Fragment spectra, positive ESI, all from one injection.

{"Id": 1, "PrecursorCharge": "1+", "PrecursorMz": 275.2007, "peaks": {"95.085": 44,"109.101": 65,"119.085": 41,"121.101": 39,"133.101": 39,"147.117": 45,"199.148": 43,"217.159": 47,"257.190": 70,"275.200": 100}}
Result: Composition C18H27O2+; not identified further. Retention 10.0 min.
Peaks: 95.085 C7H11+; 109.101 C8H13+; 119.085 C9H11+; 133.101 C10H13+; 147.117 C11H15+; 199.148 C15H19+; 217.159 C15H21O+; 257.190 C18H25O+; 275.200 C18H27O2+ precursor

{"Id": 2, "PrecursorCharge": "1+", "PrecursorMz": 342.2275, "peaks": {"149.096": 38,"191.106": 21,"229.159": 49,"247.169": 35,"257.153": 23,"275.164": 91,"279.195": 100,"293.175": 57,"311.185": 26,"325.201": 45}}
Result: Likely formula C18H28O5 ([M+NH4]+, ion C18H32NO5+). Retention 10.0 min.
Peaks: 149.096 C10H13O+; 229.159 C16H21O+; 247.169 C16H23O2+; 257.153 C17H21O2+; 275.164 C17H23O3+; 279.195 C17H27O3+; 293.175 C17H25O4+; 311.185 C17H27O5+; 325.201 C18H29O5+

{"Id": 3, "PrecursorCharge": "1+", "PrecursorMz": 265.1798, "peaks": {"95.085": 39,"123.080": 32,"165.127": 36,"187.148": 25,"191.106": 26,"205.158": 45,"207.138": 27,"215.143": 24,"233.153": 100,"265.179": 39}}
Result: Composition C16H25O3+; not identified further. Retention 10.0 min.
Peaks: 95.085 C7H11+; 123.080 C8H11O+; 165.127 C11H17O+; 187.148 C14H19+; 191.106 C12H15O2+; 205.158 C14H21O+; 207.138 C13H19O2+; 215.143 C15H19O+; 233.153 C15H21O2+; 265.179 C16H25O3+ precursor

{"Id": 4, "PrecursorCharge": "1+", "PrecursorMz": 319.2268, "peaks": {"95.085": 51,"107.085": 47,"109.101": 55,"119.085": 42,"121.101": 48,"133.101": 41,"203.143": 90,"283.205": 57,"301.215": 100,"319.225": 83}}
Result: Composition C20H31O3+; not identified further. Retention 10.1 min.
Peaks: 95.085 C7H11+; 107.085 C8H11+; 109.101 C8H13+; 119.085 C9H11+; 133.101 C10H13+; 203.143 C14H19O+; 283.205 C20H27O+; 301.215 C20H29O2+; 319.225 C20H31O3+ precursor

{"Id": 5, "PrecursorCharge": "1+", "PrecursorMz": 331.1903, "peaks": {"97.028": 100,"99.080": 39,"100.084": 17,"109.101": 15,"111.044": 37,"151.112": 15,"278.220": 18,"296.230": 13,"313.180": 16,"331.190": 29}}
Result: Composition C20H27O4+; not identified further. Retention 10.1 min.
Peaks: 97.028 C5H5O2+; 99.080 C6H11O+; 109.101 C8H13+; 111.044 C6H7O2+; 151.112 C10H15O+; 313.180 C20H25O3+; 331.190 C20H27O4+ precursor

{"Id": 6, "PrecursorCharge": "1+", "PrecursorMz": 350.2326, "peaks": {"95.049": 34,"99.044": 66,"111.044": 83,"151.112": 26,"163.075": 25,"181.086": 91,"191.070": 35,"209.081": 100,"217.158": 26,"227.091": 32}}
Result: Likely formula C20H28O4 ([M+NH4]+, ion C20H32NO4+). Retention 10.1 min.
Peaks: 95.049 C6H7O+; 99.044 C5H7O2+; 111.044 C6H7O2+; 151.112 C10H15O+; 163.075 C10H11O2+; 181.086 C10H13O3+; 191.070 C11H11O3+; 209.081 C11H13O4+; 217.158 C15H21O+

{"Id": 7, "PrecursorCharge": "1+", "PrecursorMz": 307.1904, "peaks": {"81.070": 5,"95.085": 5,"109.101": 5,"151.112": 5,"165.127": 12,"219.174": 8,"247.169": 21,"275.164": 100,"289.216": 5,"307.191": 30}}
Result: Composition C18H27O4+; not identified further. Retention 10.1 min.
Peaks: 81.070 C6H9+; 95.085 C7H11+; 109.101 C8H13+; 151.112 C10H15O+; 165.127 C11H17O+; 219.174 C15H23O+; 247.169 C16H23O2+; 275.164 C17H23O3+; 307.191 C18H27O4+ precursor

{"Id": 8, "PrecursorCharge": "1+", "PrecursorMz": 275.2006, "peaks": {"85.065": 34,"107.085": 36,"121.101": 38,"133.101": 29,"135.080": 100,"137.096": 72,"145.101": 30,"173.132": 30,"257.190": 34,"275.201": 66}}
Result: Composition C18H27O2+; not identified further. Retention 10.1 min.
Peaks: 85.065 C5H9O+; 107.085 C8H11+; 133.101 C10H13+; 135.080 C9H11O+; 137.096 C9H13O+; 145.101 C11H13+; 173.132 C13H17+; 257.190 C18H25O+; 275.201 C18H27O2+ precursor

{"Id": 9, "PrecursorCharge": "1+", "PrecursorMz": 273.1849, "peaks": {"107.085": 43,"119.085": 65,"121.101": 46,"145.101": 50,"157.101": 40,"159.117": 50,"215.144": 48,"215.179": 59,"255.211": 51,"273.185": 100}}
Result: Composition C18H25O2+; not identified further. Retention 10.1 min.
Peaks: 107.085 C8H11+; 119.085 C9H11+; 145.101 C11H13+; 157.101 C12H13+; 159.117 C12H15+; 215.144 C15H19O+; 215.179 C16H23+; 273.185 C18H25O2+ precursor

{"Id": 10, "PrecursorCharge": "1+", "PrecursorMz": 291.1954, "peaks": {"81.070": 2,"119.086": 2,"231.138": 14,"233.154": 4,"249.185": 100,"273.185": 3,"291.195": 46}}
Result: Composition C18H27O3+; not identified further. Retention 10.1 min.
Peaks: 231.138 C15H19O2+; 233.154 C15H21O2+; 249.185 C16H25O2+; 291.195 C18H27O3+ precursor

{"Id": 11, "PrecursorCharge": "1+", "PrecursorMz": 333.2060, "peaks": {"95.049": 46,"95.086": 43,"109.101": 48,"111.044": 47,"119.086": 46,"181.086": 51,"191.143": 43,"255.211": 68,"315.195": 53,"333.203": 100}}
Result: Unknown. Retention 10.2 min.

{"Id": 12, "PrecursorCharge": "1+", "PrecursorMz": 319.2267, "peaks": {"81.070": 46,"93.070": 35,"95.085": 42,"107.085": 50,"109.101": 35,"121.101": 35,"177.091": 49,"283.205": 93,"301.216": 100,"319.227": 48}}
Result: Composition C20H31O3+; not identified further. Retention 10.2 min.
Peaks: 81.070 C6H9+; 93.070 C7H9+; 95.085 C7H11+; 107.085 C8H11+; 109.101 C8H13+; 177.091 C11H13O2+; 283.205 C20H27O+; 301.216 C20H29O2+; 319.227 C20H31O3+ precursor

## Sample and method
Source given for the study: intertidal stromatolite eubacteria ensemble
Mass spectrometer: Q Exactive
Material: pool water (dissolved organic matter)
Site: S10
Method: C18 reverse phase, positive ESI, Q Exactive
Setting: stromatolite barrage pool
Data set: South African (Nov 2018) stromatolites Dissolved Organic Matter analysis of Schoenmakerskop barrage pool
